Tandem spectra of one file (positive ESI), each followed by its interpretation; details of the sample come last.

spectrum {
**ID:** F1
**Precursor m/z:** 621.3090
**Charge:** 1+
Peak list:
(621.312, 100) "C33H51O7P2+ precursor"
(565.248, 11) "C29H43O7P2+ (C4H8 lost)"
(510.189, 24)
(509.186, 98) "C25H35O7P2+ (C8H16 lost)"
(454.127, 9)
(453.123, 48) "C21H27O7P2+ (C12H24 lost)"
(433.154, 31) "C19H31O7P2+ (C14H20 lost)"
(397.061, 7) "C17H19O7P2+"
(336.181, 6)
(335.177, 38)
(297.125, 6) "C15H22O4P+"
(280.118, 7)
(279.115, 57) "C15H20O3P+"
(272.210, 9)
(271.206, 59) "C19H27O+"
(243.175, 11) "C17H23O+"
(241.196, 6) "C18H25+"
(223.052, 43) "C11H12O3P+"
(215.143, 31) "C15H19O+"
(213.164, 12) "C16H21+"
(193.042, 9)
(159.081, 10) "C11H11O+"
}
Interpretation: Likely formula C33H50O7P2 ([M+H]+, ion C33H51O7P2+). Class: Benzene and substituted derivatives. Confidence 0.96. RT = 735 s.
Ranked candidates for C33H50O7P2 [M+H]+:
- CC(C)(C)c1ccc(OP2OCC3(CO2)COP(=O)(Oc2ccc(C(C)(C)C)cc2C(C)(C)C)OC3)c(C(C)(C)C)c1 (0.30)
- CC(C)(C)c1ccc(OP2(=O)OCC3(CO2)COP(=O)(c2ccc(C(C)(C)C)cc2C(C)(C)C)OC3)c(C(C)(C)C)c1 (in silico) (0.04)
- other (0.66)

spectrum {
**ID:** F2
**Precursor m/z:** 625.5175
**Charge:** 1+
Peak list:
(625.517, 39) "C41H69O4+ precursor"
(393.299, 10) "C24H41O4+"
(339.288, 100) "C21H39O3+"
(269.226, 7) "C20H29+"
(265.252, 13) "C18H33O+"
(203.179, 23) "C15H23+"
(149.132, 11) "C11H17+"
(147.116, 10) "C11H15+"
(135.117, 18) "C10H15+"
(133.101, 21) "C10H13+"
(131.085, 10) "C10H11+"
(123.117, 8) "C9H15+"
(121.101, 22) "C9H13+"
(119.085, 23) "C9H11+"
(117.070, 8) "C9H9+"
(109.101, 20) "C8H13+"
(107.085, 14) "C8H11+"
(105.069, 17) "C8H9+"
(97.101, 13) "C7H13+"
(95.085, 35) "C7H11+"
(93.069, 16) "C7H9+"
(91.054, 21) "C7H7+"
}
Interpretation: Likely formula C41H70O5 ([M+H-H2O]+, ion C41H69O4+). Confidence 0.98. RT = 931 s

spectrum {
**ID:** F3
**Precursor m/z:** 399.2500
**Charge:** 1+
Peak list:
(381.314, 6)
(353.319, 5)
(299.162, 36) "C12H28O6P+ (C6H12O lost)"
(267.120, 3)
(243.099, 4) "C8H20O6P+ (C10H20O lost)"
(199.073, 100) "C6H16O5P+"
(181.083, 2)
(143.010, 12) "C2H8O5P+"
(125.000, 3) "C2H6O4P+"
(123.042, 3)
(101.096, 9) "C6H13O+"
(98.984, 4) "H4O4P+"
}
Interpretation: C18H39O7P, [M+H]+: Tri(butoxyethyl)phosphate or an isomer (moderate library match). CCCCOCCOP(=O)(OCCOCCCC)OCCOCCCC. (Organic phosphoric acids and derivatives). RT = 656 s

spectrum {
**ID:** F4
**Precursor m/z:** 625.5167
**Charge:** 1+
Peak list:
(625.517, 78) "C41H69O4+ precursor"
(393.299, 11) "C24H41O4+"
(339.289, 100) "C21H39O3+"
(265.252, 17) "C18H33O+"
(203.179, 22) "C15H23+"
(149.132, 12) "C11H17+"
(147.117, 12) "C11H15+"
(145.101, 13) "C11H13+"
(135.117, 23) "C10H15+"
(133.101, 23) "C10H13+"
(131.085, 22) "C10H11+"
(123.117, 13) "C9H15+"
(121.101, 28) "C9H13+"
(119.085, 31) "C9H11+"
(117.070, 14) "C9H9+"
(109.101, 30) "C8H13+"
(107.085, 16) "C8H11+"
(105.069, 22) "C8H9+"
(97.101, 16) "C7H13+"
(95.085, 46) "C7H11+"
(93.069, 22) "C7H9+"
(91.054, 28) "C7H7+"
}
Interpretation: Likely formula C41H70O5 ([M+H-H2O]+, ion C41H69O4+). Confidence 0.98. RT = 906 s

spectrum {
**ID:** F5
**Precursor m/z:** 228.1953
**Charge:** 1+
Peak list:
(228.195, 70) "C13H26NO2+ precursor"
(211.169, 29) "C13H23O2+ (NH3 lost)"
(210.185, 76) "C13H24NO+ (H2O lost)"
(193.158, 63) "C13H21O+ (H2O + NH3 lost)"
(175.148, 100) "C13H19+ (2 H2O + NH3 lost)"
(151.148, 15) "C11H19+ (C2H7NO2 lost)"
(151.111, 6) "C10H15O+ (C3H11NO lost)"
(149.132, 8) "C11H17+ (C2H9NO2 lost)"
(147.117, 11) "C11H15+ (C2H11NO2 lost)"
(137.096, 11)
(135.117, 6) "C10H15+ (C3H11NO2 lost)"
(133.101, 17) "C10H13+ (C3H13NO2 lost)"
(129.091, 5) "C7H13O2+ (C6H13N lost)"
(123.117, 9) "C9H15+ (C4H11NO2 lost)"
(123.080, 5) "C8H11O+ (C5H15NO lost)"
(119.085, 13) "C9H11+ (C4H15NO2 lost)"
(111.080, 9) "C7H11O+ (C6H15NO lost)"
(109.101, 52) "C8H13+ (C5H13NO2 lost)"
(97.101, 21) "C7H13+ (C6H13NO2 lost)"
(97.064, 5) "C6H9O+ (C7H17NO lost)"
(95.085, 51) "C7H11+ (C6H15NO2 lost)"
(93.069, 5) "C7H9+ (C6H17NO2 lost)"
}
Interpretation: Composition C13H26NO2+; not identified further. Class: Fatty Acyls. Confidence 1.00. RT = 624 s

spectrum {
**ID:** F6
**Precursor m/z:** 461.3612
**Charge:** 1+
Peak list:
(461.358, 6) "C29H49O4+ precursor"
(429.373, 22)
(411.363, 6)
(401.376, 9)
(387.361, 4)
(383.366, 5) "C28H47+ (CH2O4 lost)"
(233.153, 8) "C15H21O2+"
(191.143, 7) "C13H19O+"
(191.106, 3)
(177.091, 49) "C11H13O2+"
(167.034, 3)
(165.091, 12) "C10H13O2+"
(163.075, 6) "C10H11O2+"
(151.076, 4)
(149.096, 7) "C10H13O+"
(149.023, 100) "C8H5O3+"
(137.096, 10) "C9H13O+"
(137.060, 3)
(131.085, 7) "C10H11+"
(121.100, 3)
(97.100, 4)
(95.085, 3)
}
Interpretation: Ion formula probably C29H49O4+. Confidence 0.83. RT = 974 s

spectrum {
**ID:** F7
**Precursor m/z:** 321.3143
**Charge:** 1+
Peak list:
(321.314, 100) "C22H41O+ precursor"
(303.304, 21) "C22H39+ (H2O lost)"
(247.242, 1) "C18H31+ (C4H10O lost)"
(219.211, 1) "C16H27+ (C6H14O lost)"
(191.179, 1) "C14H23+ (C8H18O lost)"
(177.163, 2) "C13H21+ (C9H20O lost)"
(163.148, 3) "C12H19+ (C10H22O lost)"
(151.148, 2) "C11H19+ (C11H22O lost)"
(149.132, 5) "C11H17+ (C11H24O lost)"
(137.132, 3) "C10H17+ (C12H24O lost)"
(135.117, 5) "C10H15+ (C12H26O lost)"
(125.132, 3) "C9H17+ (C13H24O lost)"
(125.096, 1) "C8H13O+ (C14H28 lost)"
(123.117, 6) "C9H15+ (C13H26O lost)"
(121.101, 4) "C9H13+"
(111.117, 7) "C8H15+"
(111.080, 2) "C7H11O+"
(109.101, 8) "C8H13+"
(107.085, 1) "C8H11+"
(97.101, 11) "C7H13+"
(97.065, 1) "C6H9O+"
(95.085, 8) "C7H11+"
}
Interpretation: Level 3: related to the [M+H-H2O]+ ion of Lactobacillic acid, CCCCCCC1CC1CCCCCCCCCC(=O)O, with +C3H6 (+42.0470 Da). 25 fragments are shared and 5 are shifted. Ion formula C22H41O+. RT = 841 s

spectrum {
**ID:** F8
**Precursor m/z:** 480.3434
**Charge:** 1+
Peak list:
(480.344, 100) "C24H51NO6P+ precursor"
(339.289, 11) "C21H39O3+ (C3H12NO3P lost)"
(308.294, 1)
(240.099, 10) "C8H19NO5P+"
(184.073, 8) "C5H15NO4P+"
(181.026, 7) "C5H10O5P+"
(166.063, 1)
(125.000, 2) "C2H6O4P+"
(104.107, 21) "C5H14NO+"
}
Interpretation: Likely formula C24H50NO6P ([M+H]+, ion C24H51NO6P+). Class: Glycerophospholipids. Confidence 0.94. RT = 491 s

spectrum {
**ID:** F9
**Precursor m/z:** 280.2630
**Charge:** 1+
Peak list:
(280.263, 100) "C18H34NO+ precursor"
(263.237, 91) "C18H31O+ (NH3 lost)"
(245.226, 65) "C18H29+ (H2O + NH3 lost)"
(179.179, 8) "C13H23+ (C5H11NO lost)"
(175.148, 7)
(165.164, 10) "C12H21+ (C6H13NO lost)"
(163.148, 7) "C12H19+ (C6H15NO lost)"
(161.132, 8)
(151.148, 8) "C11H19+ (C7H15NO lost)"
(149.132, 9) "C11H17+ (C7H17NO lost)"
(147.117, 7) "C11H15+ (C7H19NO lost)"
(142.123, 7) "C8H16NO+ (C10H18 lost)"
(137.132, 8) "C10H17+ (C8H17NO lost)"
(135.117, 8) "C10H15+ (C8H19NO lost)"
(133.101, 7) "C10H13+ (C8H21NO lost)"
(128.107, 7) "C7H14NO+ (C11H20 lost)"
(123.117, 10) "C9H15+ (C9H19NO lost)"
(121.101, 6) "C9H13+ (C9H21NO lost)"
(114.091, 8) "C6H12NO+ (C12H22 lost)"
(109.101, 15) "C8H13+ (C10H21NO lost)"
(97.101, 6) "C7H13+ (C11H21NO lost)"
(95.085, 15) "C7H11+ (C11H23NO lost)"
}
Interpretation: Composition C18H34NO+; not identified further. Class: Fatty Acyls. Confidence 1.00. RT = 501 s

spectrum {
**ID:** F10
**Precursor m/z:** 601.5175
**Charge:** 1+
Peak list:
(601.518, 100) "C39H69O4+ precursor"
(289.252, 6) "C20H33O+"
(265.252, 5) "C18H33O+"
(263.236, 5) "C18H31O+"
(239.237, 8) "C16H31O+"
(163.148, 15) "C12H19+"
(161.132, 6) "C12H17+"
(149.132, 8) "C11H17+"
(147.117, 4) "C11H15+"
(137.132, 7) "C10H17+"
(135.117, 12) "C10H15+"
(133.101, 6) "C10H13+"
(123.117, 14) "C9H15+"
(121.101, 18) "C9H13+"
(119.085, 5) "C9H11+"
(109.101, 25) "C8H13+"
(107.085, 15) "C8H11+"
(105.069, 5) "C8H9+"
(97.101, 10) "C7H13+"
(95.085, 39) "C7H11+"
(93.069, 18) "C7H9+"
(91.054, 5) "C7H7+"
}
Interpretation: Likely formula C39H70O5 ([M+H-H2O]+, ion C39H69O4+). Class: Glycerolipids. Confidence 0.96. RT = 943 s

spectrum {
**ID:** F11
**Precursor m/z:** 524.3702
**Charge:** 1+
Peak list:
(524.370, 29) "C26H55NO7P+ precursor"
(506.360, 13) "C26H53NO6P+ (H2O lost)"
(341.305, 4)
(258.110, 3)
(184.073, 100) "C5H15NO4P+"
(104.107, 46) "C5H14NO+"
}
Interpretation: [M+H]+ of LPC 18:0, C26H54NO7P (rule-based lipid annotation). Branching and the place of the chain on the backbone are not determined. RT = 546 s

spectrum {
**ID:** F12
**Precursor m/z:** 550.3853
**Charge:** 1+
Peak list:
(550.386, 25) "C28H57NO7P+ precursor"
(532.375, 11) "C28H55NO6P+ (H2O lost)"
(367.320, 3)
(258.110, 3)
(184.073, 100) "C5H15NO4P+"
(104.107, 46) "C5H14NO+"
}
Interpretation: lysophosphatidylcholine; LPC 20:1; C28H56NO7P; [M+H]+. Double-bond position and branching are not determined. RT = 559 s

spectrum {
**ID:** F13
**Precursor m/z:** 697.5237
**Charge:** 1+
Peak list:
(697.525, 4) "C37H75N2NaO6P+ precursor"
(638.451, 47) "C34H66NNaO6P+ (C3H9N lost)"
(514.458, 100) "C32H61NNaO2+ (C5H14NO4P lost)"
(492.477, 3)
(474.466, 3)
(146.982, 13) "C2H5NaO4P+"
}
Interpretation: Lipid SM 32:1;O2 (C37H75N2O6P, [M+Na]+); chains and positions are not fixed. Confidence 0.97. RT = 968 s

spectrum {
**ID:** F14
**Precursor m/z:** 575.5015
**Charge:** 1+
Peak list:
(575.502, 100) "C37H67O4+ precursor"
(263.237, 16) "C18H31O+"
(245.226, 4) "C18H29+"
(239.237, 13) "C16H31O+"
(175.148, 7) "C13H19+"
(163.148, 5) "C12H19+"
(161.132, 6) "C12H17+"
(151.148, 4) "C11H19+"
(149.132, 5) "C11H17+"
(147.117, 5) "C11H15+"
(137.132, 11) "C10H17+"
(135.117, 7) "C10H15+"
(133.101, 7) "C10H13+"
(123.117, 22) "C9H15+"
(121.101, 10) "C9H13+"
(119.085, 3) "C9H11+"
(111.116, 3) "C8H15+"
(109.101, 29) "C8H13+"
(107.085, 6) "C8H11+"
(97.101, 10) "C7H13+"
(95.085, 45) "C7H11+"
(93.069, 7) "C7H9+"
}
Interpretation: Composition C37H67O4+; not identified further. Confidence 0.99. RT = 912 s

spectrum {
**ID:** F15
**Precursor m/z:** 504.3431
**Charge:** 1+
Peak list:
(504.344, 100) "C26H51NO6P+ precursor"
(446.275, 3)
(445.271, 16) "C23H42O6P+ (C3H9N lost)"
(309.279, 1)
(265.253, 1) "C18H33O+"
(184.073, 1) "C5H15NO4P+"
(181.026, 2) "C5H10O5P+"
(163.015, 5) "C5H8O4P+"
(125.000, 2) "C2H6O4P+"
}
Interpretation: Composition C26H51NO6P+; not identified further. Confidence 0.98. RT = 470 s

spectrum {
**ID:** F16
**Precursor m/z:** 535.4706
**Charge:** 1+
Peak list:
(535.471, 100) "C34H63O4+ precursor"
(253.253, 9) "C17H33O+"
(235.242, 3) "C17H31+"
(209.190, 22) "C14H25O+"
(191.179, 13) "C14H23+"
(153.127, 2) "C10H17O+"
(151.148, 2) "C11H19+"
(149.132, 7) "C11H17+"
(139.112, 1) "C9H15O+"
(137.132, 4) "C10H17+"
(135.117, 20) "C10H15+"
(123.117, 13) "C9H15+"
(121.101, 24) "C9H13+"
(111.117, 9) "C8H15+"
(111.080, 3) "C7H11O+"
(109.101, 32) "C8H13+"
(107.085, 5) "C8H11+"
(99.080, 1) "C6H11O+"
(97.101, 17) "C7H13+"
(97.064, 1) "C6H9O+"
(95.085, 29) "C7H11+"
(93.069, 6) "C7H9+"
}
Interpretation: Composition C34H63O4+; not identified further. Confidence 0.95. RT = 823 s

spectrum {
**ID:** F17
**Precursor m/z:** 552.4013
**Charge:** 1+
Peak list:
(552.402, 27) "C28H59NO7P+ precursor"
(534.391, 12) "C28H57NO6P+ (H2O lost)"
(369.336, 3)
(258.110, 3)
(184.073, 100) "C5H15NO4P+"
(104.107, 45) "C5H14NO+"
}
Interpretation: Lipid: LPC 20:0 (C28H58NO7P, [M+H]+). Branching and the place of the chain on the backbone are not determined. RT = 669 s

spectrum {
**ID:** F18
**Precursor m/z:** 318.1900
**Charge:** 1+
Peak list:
(318.190, 22) "C15H28NO6+ precursor"
(301.164, 5) "C15H25O6+ (NH3 lost)"
(203.091, 6) "C9H15O5+ (C6H13NO lost)"
(169.085, 6) "C9H13O3+ (C6H15NO3 lost)"
(165.090, 3)
(157.086, 65) "C8H13O3+ (C7H15NO3 lost)"
(155.107, 3)
(145.049, 7) "C6H9O4+ (C9H19NO2 lost)"
(142.099, 3)
(141.091, 9) "C8H13O2+ (C7H15NO4 lost)"
(137.096, 3)
(127.075, 4) "C7H11O2+ (C8H17NO4 lost)"
(123.080, 7) "C8H11O+ (C7H17NO5 lost)"
(115.075, 32) "C6H11O2+"
(113.060, 10) "C6H9O2+"
(111.044, 4)
(109.101, 3)
(109.065, 6) "C7H9O+"
(101.059, 13) "C5H9O2+"
(99.044, 100) "C5H7O2+"
(97.064, 37) "C6H9O+"
(95.085, 6) "C7H11+"
}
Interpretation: Composition C15H28NO6+; not identified further. Confidence 0.99. RT = 743 s

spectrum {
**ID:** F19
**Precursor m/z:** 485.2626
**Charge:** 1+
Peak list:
(485.264, 100) "C23H43NaO7P+ precursor"
(441.237, 3)
(361.270, 1)
(339.289, 14) "C21H39O3+ (C2H4NaO4P lost)"
(263.132, 1)
(261.115, 1)
(146.982, 22) "C2H5NaO4P+"
}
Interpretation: Likely formula C23H43O7P ([M+Na]+, ion C23H43NaO7P+). Confidence 0.95. RT = 472 s.
Ranked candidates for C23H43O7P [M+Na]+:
- CCCCCCCCC=CCCCCCCCC(=O)OCC(O)COP1(=O)OCCO1 (in silico) (0.17)
- C=COP(=O)(O)OCC(O)COC(=O)CCCCCCCC=CCCCCCCCC (in silico) (0.03)
- other (0.80)

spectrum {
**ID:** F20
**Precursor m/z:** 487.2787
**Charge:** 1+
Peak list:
(487.279, 100) "C23H45NaO7P+ precursor"
(443.253, 4) "C21H41NaO6P+ (C2H4O lost)"
(363.286, 1)
(341.305, 24) "C21H41O3+ (C2H4NaO4P lost)"
(176.992, 1)
(146.982, 32) "C2H5NaO4P+"
}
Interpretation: Likely formula C23H45O7P ([M+Na]+, ion C23H45NaO7P+). Class: Glycerophospholipids. Confidence 0.90. RT = 551 s.
Ranked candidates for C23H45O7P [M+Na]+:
- CCCCCCCCCCCCCCCCCC(=O)OCC(O)COP1(=O)OCCO1 (in silico) (0.19)
- other (0.81)

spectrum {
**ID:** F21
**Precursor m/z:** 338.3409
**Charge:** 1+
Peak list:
(338.341, 100) "C22H44NO+ precursor"
(321.315, 35) "C22H41O+ (NH3 lost)"
(303.304, 33) "C22H39+ (H2O + NH3 lost)"
(177.163, 6) "C13H21+ (C9H23NO lost)"
(170.154, 5) "C10H20NO+ (C12H24 lost)"
(163.148, 7) "C12H19+ (C10H25NO lost)"
(156.138, 6) "C9H18NO+ (C13H26 lost)"
(149.132, 11) "C11H17+ (C11H27NO lost)"
(142.123, 8) "C8H16NO+ (C14H28 lost)"
(139.112, 5) "C9H15O+ (C13H29N lost)"
(135.117, 13) "C10H15+"
(128.107, 10) "C7H14NO+"
(125.096, 5)
(123.117, 6) "C9H15+"
(121.101, 8) "C9H13+"
(114.091, 11) "C6H12NO+"
(111.117, 11) "C8H15+"
(111.080, 5)
(109.101, 10) "C8H13+"
(100.075, 6)
(97.101, 16) "C7H13+"
(95.085, 10)
}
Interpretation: FA 22:1 amide, C22H43NO, [M+H]+ (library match). The chain is known only by its carbons and double bonds. RT = 852 s

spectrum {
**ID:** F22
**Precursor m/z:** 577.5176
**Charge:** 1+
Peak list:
(577.518, 100) "C37H69O4+ precursor"
(265.252, 17) "C18H33O+"
(247.242, 8) "C18H31+"
(239.237, 12) "C16H31O+"
(221.226, 2) "C16H29+"
(177.164, 1) "C13H21+"
(165.164, 4) "C12H21+"
(163.148, 3) "C12H19+"
(153.127, 2) "C10H17O+"
(151.148, 4) "C11H19+"
(149.132, 7) "C11H17+"
(137.132, 6) "C10H17+"
(135.117, 14) "C10H15+"
(125.132, 2) "C9H17+"
(123.117, 11) "C9H15+"
(121.101, 13) "C9H13+"
(111.117, 7) "C8H15+"
(109.101, 23) "C8H13+"
(107.085, 4) "C8H11+"
(97.101, 14) "C7H13+"
(95.085, 30) "C7H11+"
(93.070, 4) "C7H9+"
}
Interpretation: Composition C37H69O4+; not identified further. Class: Glycerolipids. Confidence 1.00. RT = 998 s

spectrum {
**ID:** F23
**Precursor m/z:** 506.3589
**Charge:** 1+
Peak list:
(506.360, 100) "C26H53NO6P+ precursor"
(448.291, 4)
(447.287, 18) "C23H44O6P+ (C3H9N lost)"
(311.295, 1)
(184.073, 1) "C5H15NO4P+"
(181.026, 2) "C5H10O5P+"
(163.016, 5) "C5H8O4P+"
(125.000, 3) "C2H6O4P+"
}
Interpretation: LPC O-18:2, C26H52NO6P, [M+H]+ (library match). The chain is known only by its carbons and double bonds. RT = 548 s

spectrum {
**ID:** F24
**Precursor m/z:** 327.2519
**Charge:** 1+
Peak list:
(327.252, 78) "C19H35O4+ precursor"
(253.102, 2)
(233.036, 2)
(215.070, 5)
(197.078, 3)
(183.063, 2)
(181.084, 3)
(174.992, 4)
(137.057, 2)
(133.086, 7)
(127.112, 100) "C8H15O+"
(123.041, 5)
(109.101, 37) "C8H13+"
(98.984, 19)
(95.085, 3)
}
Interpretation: Composition C19H35O4+; not identified further. Possibly formed in the source. Confidence 0.96. RT = 863 s

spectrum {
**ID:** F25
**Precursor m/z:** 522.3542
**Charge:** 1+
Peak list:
(522.355, 25) "C26H53NO7P+ precursor"
(504.344, 12) "C26H51NO6P+ (H2O lost)"
(339.289, 3)
(258.110, 3)
(184.073, 100) "C5H15NO4P+"
(104.107, 47) "C5H14NO+"
}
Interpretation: Fragments are those of a lysophosphatidylcholine. Mass fits LPC 18:1, C26H52NO7P, as [M+H]+. The chain is known only by its carbons and double bonds. RT = 468 s

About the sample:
Acquired on: LTQ Velos ETD
Preparation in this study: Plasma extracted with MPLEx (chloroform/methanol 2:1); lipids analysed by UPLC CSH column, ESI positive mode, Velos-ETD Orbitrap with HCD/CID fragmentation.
Run type: pooled QC
Method: LC-MS/MS lipidomics, positive mode
Study: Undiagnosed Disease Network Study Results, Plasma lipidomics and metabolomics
